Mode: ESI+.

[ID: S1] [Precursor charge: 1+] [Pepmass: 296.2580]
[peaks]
95.0852=11 C7H11+
107.0853=2
109.1010=11 C8H13+
121.1011=8 C9H13+
123.1167=8 C9H15+
125.0961=2
133.1012=3
135.1169=8 C10H15+
137.1325=4
139.1118=3
147.1167=5 C11H15+
149.1324=4 C11H17+
161.1323=6 C12H17+
163.1481=3
165.1274=3
173.1325=3
175.1479=3
187.1483=2
189.1640=5
207.1742=2
223.2055=2
233.2263=3
237.1852=2
243.2107=16 C18H27+ (2 H2O + NH3 lost)
251.2374=3
261.2213=30 C18H29O+ (H2O + NH3 lost)
279.2317=100 C18H31O2+ (NH3 lost)
296.2583=23 C18H34NO2+ (precursor)
$$$$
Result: Composition C18H34NO2+; not identified further. Likely class: Fatty Acyls. Confidence 1.00. RT 11.6 min.

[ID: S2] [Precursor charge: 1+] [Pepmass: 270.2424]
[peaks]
95.0852=69 C7H11+
97.1009=23 C7H13+
107.0856=8 C8H11+
109.1009=62 C8H13+
111.1167=18 C8H15+
119.0854=6 C9H11+
121.1011=15 C9H13+
123.1166=49 C9H15+
125.1323=7 C9H17+
127.1117=10 C8H15O+
133.1009=15 C10H13+
135.1168=16 C10H15+
137.0959=7 C9H13O+
137.1324=23 C10H17+
141.1272=44 C9H17O+
147.1165=18 C11H15+
151.1116=12
151.1481=17 C11H19+
161.1323=16
165.1273=9
179.1429=6
207.2106=42 C15H27+ (CH5NO2 lost)
217.1949=61 C16H25+ (2 H2O + NH3 lost)
225.2215=8 C15H29O+ (CH3NO lost)
235.2054=46 C16H27O+ (H2O + NH3 lost)
252.2317=6 C16H30NO+ (H2O lost)
253.2154=18 C16H29O2+ (NH3 lost)
270.2426=100 C16H32NO2+ (precursor)
$$$$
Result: Composition C16H32NO2+; not identified further. Confidence 0.99. RT 11.9 min.

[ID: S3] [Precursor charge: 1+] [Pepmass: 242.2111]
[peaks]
93.0697=3
95.0852=83 C7H11+
97.1009=11 C7H13+
100.0753=4
107.0849=4 C8H11+
109.1010=100 C8H13+
119.0855=6 C9H11+
121.1009=4 C9H13+
123.0804=3
123.1168=30 C9H15+
125.0962=3
126.0914=3
133.1012=11 C10H13+
135.1169=3
137.0962=3
147.1169=4 C11H15+ (C3H13NO2 lost)
149.1321=3
151.1122=3
161.1322=3
163.1481=4 C12H19+ (C2H9NO2 lost)
165.1637=94 C12H21+ (C2H7NO2 lost)
179.1795=7 C13H23+ (CH5NO2 lost)
183.1743=80 C12H23O+ (C2H5NO lost)
189.1638=37 C14H21+ (2 H2O + NH3 lost)
207.1744=28 C14H23O+ (H2O + NH3 lost)
224.2009=26 C14H26NO+ (H2O lost)
225.1848=17 C14H25O2+ (NH3 lost)
242.2114=25 C14H28NO2+ (precursor)
$$$$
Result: Composition C14H28NO2+; not identified further. Confidence 1.00. RT 12.3 min.

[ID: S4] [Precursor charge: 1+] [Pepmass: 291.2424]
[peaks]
109.1008=1 C8H13+
123.1168=1
126.0911=1 C7H12NO+
128.9537=1
140.1072=1 C8H14NO+
149.0597=1
169.1222=1
178.1224=1 C11H16NO+
178.1589=1 C12H20N+
207.1491=2 C12H19N2O+ (C6H12 lost)
246.2209=1 C17H28N+ (CH3NO lost)
249.1852=3
273.1841=1
273.2341=2
274.2162=19 C18H28NO+ (NH3 lost)
291.2431=100 C18H31N2O+ (precursor)
$$$$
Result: Ion C18H31N2O+; neutral C18H30N2O, RDBE 5; structure open. RT 12.6 min.

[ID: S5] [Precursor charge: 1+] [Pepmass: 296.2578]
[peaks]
95.0852=13 C7H11+
99.0801=6 C6H11O+
109.1009=18 C8H13+
119.0855=7 C9H11+
121.1010=5 C9H13+
123.1167=7 C9H15+
127.1117=35 C8H15O+
133.1011=4
135.1168=19 C10H15+
137.0960=5 C9H13O+
137.1324=4 C10H17+
147.1167=18 C11H15+
149.1325=4 C11H17+
153.1273=12 C10H17O+
163.1118=4
163.1479=5 C12H19+
165.1273=6 C11H17O+
167.1431=4
169.1222=16 C10H17O2+
173.1324=3
181.1586=7 C12H21O+
195.1743=4 C13H23O+
233.2264=7 C17H29+ (CH5NO2 lost)
243.2105=13 C18H27+ (2 H2O + NH3 lost)
251.2368=6 C17H31O+ (CH3NO lost)
261.2212=25 C18H29O+ (H2O + NH3 lost)
279.2316=100 C18H31O2+ (NH3 lost)
296.2581=16 C18H34NO2+ (precursor)
$$$$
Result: Composition C18H34NO2+; not identified further. Confidence 0.98. RT 12.7 min.

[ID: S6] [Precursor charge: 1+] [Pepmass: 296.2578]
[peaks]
93.0697=5 C7H9+
95.0853=13 C7H11+
107.0855=7 C8H11+
109.1011=12 C8H13+
121.1012=30 C9H13+
123.0805=8 C8H11O+
123.1169=21 C9H15+
135.1169=15 C10H15+
137.1325=5 C10H17+
139.1118=8 C9H15O+
141.1275=62 C9H17O+
147.1169=6 C11H15+
149.1325=6 C11H17+
153.1275=24 C10H17O+
159.1380=4 C9H19O2+
163.1481=5 C12H19+
169.1587=6 C11H21O+
170.1179=4 C9H16NO2+
181.1589=8 C12H21O+
183.1381=18 C11H19O2+
195.1745=5 C13H23O+
198.1855=4 C12H24NO+ (C6H10O lost)
233.2266=14 C17H29+ (CH5NO2 lost)
243.2107=16 C18H27+ (2 H2O + NH3 lost)
251.2371=20 C17H31O+ (CH3NO lost)
261.2214=32 C18H29O+ (H2O + NH3 lost)
279.2319=100 C18H31O2+ (NH3 lost)
296.2585=23 C18H34NO2+ (precursor)
$$$$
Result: Composition C18H34NO2+; not identified further. Confidence 1.00. RT 13.8 min.

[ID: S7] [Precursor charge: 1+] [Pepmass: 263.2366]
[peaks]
95.0852=6 C7H11+
109.1010=7 C8H13+
119.0850=1 C9H11+
121.1012=2 C9H13+
123.1167=5 C9H15+
133.1011=2 C10H13+
135.1168=2 C10H15+
137.1324=3 C10H17+
147.1168=2 C11H15+
149.1325=2 C11H17+
151.1483=2 C11H19+
161.1324=2 C12H17+
163.1482=2 C12H19+
165.0696=1
165.1638=2 C12H21+ (C6H10O lost)
175.1481=2 C13H19+ (C5H12O lost)
179.1791=1 C13H23+ (C5H8O lost)
183.0804=4
189.1636=1 C14H21+ (C4H10O lost)
245.2265=16 C18H29+ (H2O lost)
263.2368=100 C18H31O+ (precursor)
$$$$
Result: Composition C18H31O+; not identified further. Confidence 1.00. RT 13.9 min.

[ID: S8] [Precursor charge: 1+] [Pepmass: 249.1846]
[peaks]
107.0490=2 C7H7O+
109.1009=6 C8H13+
118.0783=1
123.0444=1 C7H7O2+
123.0806=1 C8H11O+
123.1163=1
133.0648=3 C9H9O+
135.0804=18 C9H11O+
147.0805=4 C10H11O+
149.0603=1 C9H9O2+
149.0961=9 C10H13O+
151.0753=16 C9H11O2+ (C7H14 lost)
161.0960=6 C11H13O+ (C5H12O lost)
163.1117=4 C11H15O+ (C5H10O lost)
165.0909=5 C10H13O2+ (C6H12 lost)
175.1118=14 C12H15O+ (C4H10O lost)
177.1274=3 C12H17O+ (C4H8O lost)
179.1066=17 C11H15O2+ (C5H10 lost)
189.1275=4 C13H17O+ (C3H8O lost)
191.1428=1 C13H19O+ (C3H6O lost)
193.1222=11 C12H17O2+ (C4H8 lost)
203.1429=1 C14H19O+ (C2H6O lost)
205.1585=1 C14H21O+ (C2H4O lost)
207.1258=1
221.1913=1
231.1743=11 C16H23O+ (H2O lost)
231.2103=1
249.1847=100 C16H25O2+ (precursor)
$$$$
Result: Ion C16H25O2+, likely [M+H]+ of C16H24O2; structure open. Confidence 0.97. RT 14.1 min.

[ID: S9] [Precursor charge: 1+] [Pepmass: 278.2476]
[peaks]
95.0850=7 C7H11+
114.0249=4
114.0318=5
121.1006=5 C9H13+
123.1173=6 C9H15+
137.1322=10 C10H17+
147.1171=5 C11H15+
149.1330=10 C11H17+
169.1237=5
171.8078=4
175.0787=6
181.2246=5
182.0960=5
233.0660=5
233.2269=5 C17H29+ (CH3NO lost)
243.2102=26 C18H27+ (H2O + NH3 lost)
261.2213=69 C18H29O+ (NH3 lost)
278.2477=100 C18H32NO+ (precursor)
$$$$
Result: Composition C18H32NO+; not identified further. Confidence 0.99. RT 14.2 min.

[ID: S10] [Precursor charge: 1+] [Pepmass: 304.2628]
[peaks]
93.0695=7 C7H9+
95.0853=7 C7H11+
107.0856=6 C8H11+
109.1012=5 C8H13+
119.0855=10 C9H11+
121.1010=19 C9H13+
123.1167=5 C9H15+
133.1011=10 C10H13+
135.1169=18 C10H15+
147.1171=7 C11H15+
149.1325=14 C11H17+
161.1325=9 C12H17+
163.1481=21 C12H19+
171.1164=6
175.1480=26 C13H19+
177.1638=19 C13H21+
187.1482=8 C14H19+
189.1638=27 C14H21+
191.1794=7 C14H23+
199.1480=5
203.1430=6 C14H19O+
203.1793=23 C15H23+
234.1852=5 C15H24NO+ (C5H10 lost)
245.2267=8 C18H29+ (C2H5NO lost)
259.2416=10 C19H31+ (CH3NO lost)
269.2262=30 C20H29+ (H2O + NH3 lost)
287.2368=95 C20H31O+ (NH3 lost)
304.2634=100 C20H34NO+ (precursor)
$$$$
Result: Composition C20H34NO+; not identified further. Confidence 1.00. RT 14.2 min.

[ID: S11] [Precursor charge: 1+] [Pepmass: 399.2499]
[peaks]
95.0856=2
98.9839=9 H4O4P+
101.0959=14 C6H13O+
111.0429=1
122.8984=1
125.0001=6 C2H6O4P+
127.9366=1
143.0104=20 C2H8O5P+
149.1323=1
191.1787=2
199.0730=100 C6H16O5P+
201.1651=1
201.2306=1
209.1902=4
225.0871=1
237.1858=1
243.0990=4 C8H20O6P+
255.1954=16
273.2060=11
282.3012=1
298.9829=1
299.1618=20 C12H28O6P+
309.2428=5
327.2533=9
399.2457=9 C18H40O7P+ (precursor)
$$$$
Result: [M+H]+ of C18H39O7P. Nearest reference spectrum Tri(butoxyethyl)phosphate, P(=O)(OCCOCCCC)(OCCOCCCC)OCCOCCCC; the fit is partial, so an isomer is as likely. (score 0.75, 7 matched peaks). RT 14.5 min.

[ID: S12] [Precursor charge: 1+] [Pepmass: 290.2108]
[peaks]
93.0698=3 C7H9+
94.0646=2 C6H8N+
95.0851=7 C7H11+
108.0442=9 C6H6NO+
109.1009=5 C8H13+
119.0853=7 C9H11+
121.1008=3 C9H13+
122.0597=4 C7H8NO+
123.0800=2 C8H11O+
126.1280=2 C8H16N+
133.1016=3 C10H13+
135.0801=2 C9H11O+
137.0963=2 C9H13O+
147.0806=4 C10H11O+
152.1077=3 C9H14NO+
164.1056=3
164.1432=4 C11H18N+
178.1227=13 C11H16NO+
188.1061=2 C12H14NO+
192.1386=6 C12H18NO+ (C6H10O lost)
194.1174=10 C11H16NO2+ (C7H12 lost)
208.1325=10 C12H18NO2+ (C6H10 lost)
262.2161=33 C17H28NO+ (CO lost)
272.1261=4
272.2014=4 C18H26NO+ (H2O lost)
273.1864=6
274.2151=5
290.2109=100 C18H28NO2+ (precursor)
$$$$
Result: Composition C18H28NO2+; not identified further. Confidence 0.96. RT 14.6 min.

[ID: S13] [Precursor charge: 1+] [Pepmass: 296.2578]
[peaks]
95.0852=7 C7H11+
109.1010=14 C8H13+
119.0854=5 C9H11+
121.1010=6 C9H13+
123.1168=6 C9H15+
127.1117=40 C8H15O+
133.1014=2
135.1169=22 C10H15+
137.0960=4
137.1324=4
149.1324=4 C11H17+
151.1480=2
153.1274=11 C10H17O+
163.1479=2
167.1431=3
169.1222=20 C10H17O2+
170.1541=5 C10H20NO+
173.1324=2
181.1583=2
195.1748=3
209.1538=3
233.2265=16 C17H29+ (CH5NO2 lost)
243.2106=9 C18H27+ (2 H2O + NH3 lost)
251.2372=4
261.2211=23 C18H29O+ (H2O + NH3 lost)
278.2471=2
279.2317=100 C18H31O2+ (NH3 lost)
296.2581=29 C18H34NO2+ (precursor)
$$$$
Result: Composition C18H34NO2+; not identified further. Confidence 0.98. RT 14.8 min.

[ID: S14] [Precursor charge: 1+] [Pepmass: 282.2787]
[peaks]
95.0853=8 C7H11+
97.0647=4 C6H9O+
97.1010=13 C7H13+
100.0755=5 C5H10NO+
109.1011=7 C8H13+
111.0804=5 C7H11O+
111.1168=9 C8H15+
114.0913=10 C6H12NO+
121.1012=7 C9H13+
123.1169=4 C9H15+
125.0961=5 C8H13O+
128.1070=8 C7H14NO+
135.1170=12 C10H15+
139.1118=4 C9H15O+
142.1227=7 C8H16NO+
149.1325=10 C11H17+
153.1275=4 C10H17O+
156.1383=6 C9H18NO+
163.1482=7
170.1539=4 C10H20NO+
177.1640=5
184.1696=4 C11H22NO+ (C7H14 lost)
191.1795=4
198.1853=3 C12H24NO+ (C6H12 lost)
212.2012=3 C13H26NO+ (C5H10 lost)
247.2422=33 C18H31+ (H2O + NH3 lost)
265.2527=30 C18H33O+ (NH3 lost)
282.2793=100 C18H36NO+ (precursor)
$$$$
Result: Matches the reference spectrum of FA 18:1 amide: C18H35NO, ion [M+H]+. RT 15.4 min.

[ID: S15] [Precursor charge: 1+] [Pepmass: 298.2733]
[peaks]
95.0853=50 C7H11+
97.1010=49 C7H13+
109.1010=42 C8H13+
111.1168=36 C8H15+
121.1011=16 C9H13+
123.1168=31 C9H15+
133.1012=22 C10H13+
135.1169=15 C10H15+
137.1325=26 C10H17+
141.1274=27 C9H17O+
147.1169=23 C11H15+
149.1324=19 C11H17+
151.1117=19 C10H15O+
155.1431=70 C10H19O+
161.1324=24 C12H17+
163.1482=17 C12H19+
165.1273=22
175.1482=21
179.1430=19
179.1794=16 C13H23+
193.1589=16
235.2421=21 C17H31+ (CH5NO2 lost)
245.2265=98 C18H29+ (2 H2O + NH3 lost)
253.2526=58 C17H33O+ (CH3NO lost)
263.2370=100 C18H31O+ (H2O + NH3 lost)
280.2635=27 C18H34NO+ (H2O lost)
281.2474=81 C18H33O2+ (NH3 lost)
298.2742=46 C18H36NO2+ (precursor)
$$$$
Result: Composition C18H36NO2+; not identified further. Confidence 1.00. RT 15.8 min.

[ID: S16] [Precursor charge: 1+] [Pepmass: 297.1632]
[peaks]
91.0539=100 C7H7+
95.0854=7 C7H11+
105.0695=4 C8H9+
109.1008=4 C8H13+
117.0690=4
121.1010=4 C9H13+
123.1160=3
129.0698=16 C10H9+
133.1013=3
135.1175=3
141.0701=4
167.0854=14 C13H11+
169.1582=7
181.1012=35 C14H13+
189.1648=3
193.1012=55 C15H13+
205.1011=72 C16H13+ (C7H8 lost)
219.1169=66 C17H15+ (C6H6 lost)
234.2284=3
243.2115=4
244.2123=3
261.2209=9
262.2266=5
279.1743=4
279.2315=30
280.2351=11
281.0507=4
297.1638=22 C23H21+ (precursor)
$$$$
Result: Composition C23H21+; not identified further. Confidence 0.94. RT 16.2 min.

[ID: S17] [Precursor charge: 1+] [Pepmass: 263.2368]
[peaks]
93.0696=1 C7H9+
95.0853=8 C7H11+
97.1010=1 C7H13+
99.0802=1 C6H11O+
107.0854=2 C8H11+
109.1010=9 C8H13+
113.0961=1 C7H13O+
119.0855=1 C9H11+
121.1012=3 C9H13+
123.1168=6 C9H15+
133.1011=3 C10H13+
135.1169=3 C10H15+
137.1326=4 C10H17+
147.1170=3 C11H15+
149.1324=3 C11H17+
151.1121=1 C10H15O+
151.1481=2 C11H19+
161.1325=3 C12H17+
163.1482=3 C12H19+
165.1638=3 C12H21+ (C6H10O lost)
175.1122=2
175.1481=3 C13H19+ (C5H12O lost)
177.1637=1 C13H21+ (C5H10O lost)
179.1797=1 C13H23+ (C5H8O lost)
183.0806=1
189.1640=2 C14H21+ (C4H10O lost)
245.2266=23 C18H29+ (H2O lost)
263.2370=100 C18H31O+ (precursor)
$$$$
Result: Composition C18H31O+; not identified further. Confidence 1.00. RT 16.3 min.

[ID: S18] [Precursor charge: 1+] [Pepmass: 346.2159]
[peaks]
91.0539=30 C7H7+
105.0699=7 C8H9+
117.0701=8 C9H9+
128.9540=10
129.0696=35 C10H9+
131.0855=78 C10H11+
167.0854=10 C13H11+
167.2070=5
181.1018=9 C14H13+
206.9764=6
207.1167=100 C16H15+
233.1332=13 C18H17+
251.7714=5
308.9524=5
311.1823=8
331.1373=5
$$$$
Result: Ion formula probably C24H28NO+. Confidence 0.82. RT 16.4 min.

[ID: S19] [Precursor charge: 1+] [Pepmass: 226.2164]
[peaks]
95.0853=5 C7H11+
97.0645=3 C6H9O+
97.1009=6 C7H13+
100.0755=5 C5H10NO+
107.0854=2 C8H11+
109.1010=6 C8H13+
111.0803=4 C7H11O+
111.1167=6 C8H15+
114.0912=8 C6H12NO+
121.1011=6 C9H13+
123.1168=2 C9H15+
125.0961=4 C8H13O+
125.1325=2 C9H17+
128.1069=6 C7H14NO+ (C7H14 lost)
135.1169=9
137.1323=1
139.1117=4 C9H15O+ (C5H13N lost)
142.1226=4 C8H16NO+ (C6H12 lost)
149.1325=4 C11H17+ (C3H11NO lost)
153.1274=2 C10H17O+ (C4H11N lost)
156.1384=3 C9H18NO+ (C5H10 lost)
167.1794=1
170.1540=3 C10H20NO+ (C4H8 lost)
184.1695=1
184.2059=1
191.1794=35 C14H23+ (H2O + NH3 lost)
209.1900=28 C14H25O+ (NH3 lost)
226.2166=100 C14H28NO+ (precursor)
$$$$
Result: Composition C14H28NO+; not identified further. Confidence 0.92. RT 16.5 min.

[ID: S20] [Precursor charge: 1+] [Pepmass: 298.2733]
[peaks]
95.0852=23 C7H11+
97.1009=14 C7H13+
109.1010=25 C8H13+
111.1168=7 C8H15+
119.0854=6 C9H11+
121.1011=8 C9H13+
123.1167=19 C9H15+
133.1011=11 C10H13+
135.1170=9 C10H15+
137.1324=11 C10H17+
147.1171=9 C11H15+
149.1319=8 C11H17+
151.1480=12 C11H19+
155.1430=8 C10H19O+
161.1324=12 C12H17+
163.1484=9 C12H19+
165.1272=6
165.1636=11 C12H21+
175.1479=12
179.1429=7
179.1795=10 C13H23+
235.2419=8 C17H31+ (CH5NO2 lost)
245.2263=68 C18H29+ (2 H2O + NH3 lost)
263.2369=100 C18H31O+ (H2O + NH3 lost)
270.2788=41 C17H36NO+ (CO lost)
280.2633=62 C18H34NO+ (H2O lost)
281.2478=11 C18H33O2+ (NH3 lost)
298.2740=40 C18H36NO2+ (precursor)
$$$$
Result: Composition C18H36NO2+; not identified further. Confidence 1.00. RT 17.1 min.

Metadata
Source: Homo sapiens
Mass spectrometer: LTQ Orbitrap Velos
Study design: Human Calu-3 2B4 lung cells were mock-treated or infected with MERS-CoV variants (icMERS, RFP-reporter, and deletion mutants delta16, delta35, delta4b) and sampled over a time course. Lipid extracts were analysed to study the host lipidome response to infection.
Sample metadata: treatment: MERS-CoV delta4b mutant infection; method: lipidomics, positive mode; material: Calu-3 2B4 cells; time: 18 hours
Dataset: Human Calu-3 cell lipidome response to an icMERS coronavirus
